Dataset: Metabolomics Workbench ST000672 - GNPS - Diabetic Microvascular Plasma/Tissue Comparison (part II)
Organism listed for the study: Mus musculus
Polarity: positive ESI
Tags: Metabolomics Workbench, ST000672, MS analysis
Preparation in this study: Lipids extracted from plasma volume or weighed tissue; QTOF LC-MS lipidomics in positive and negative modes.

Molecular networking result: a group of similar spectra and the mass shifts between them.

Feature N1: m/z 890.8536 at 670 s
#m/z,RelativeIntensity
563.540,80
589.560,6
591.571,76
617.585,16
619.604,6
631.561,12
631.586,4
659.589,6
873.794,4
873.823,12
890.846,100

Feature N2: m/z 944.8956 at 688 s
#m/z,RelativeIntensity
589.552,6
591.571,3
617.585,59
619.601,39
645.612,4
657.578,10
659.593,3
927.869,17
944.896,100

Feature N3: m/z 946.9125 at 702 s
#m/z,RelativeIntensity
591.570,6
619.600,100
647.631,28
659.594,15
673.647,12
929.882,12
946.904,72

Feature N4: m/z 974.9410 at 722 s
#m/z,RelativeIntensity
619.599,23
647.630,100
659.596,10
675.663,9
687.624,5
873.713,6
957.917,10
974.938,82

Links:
N3 to N4: +28.029, +C2H4
N1 to N3: +56.059, +C4H8
N2 to N4: +30.045, +C2H6

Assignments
N3: Level 3: C61H116O5 | [M+NH4]+ | TG O-58:2 or isomer.
N4: C63H120O5, [M+NH4]+: TG O-60:2 or an isomer (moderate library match). Sum composition; the individual chains are not resolved.
N1: [M+NH4]+ of C57H108O5. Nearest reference: TG O-54:2; the fit is partial. Only the total of carbons and double bonds is known.
N2: Likely formula C61H114O5 ([M+NH4]+, ion C61H118NO5+). Likely class: Glycerolipids.
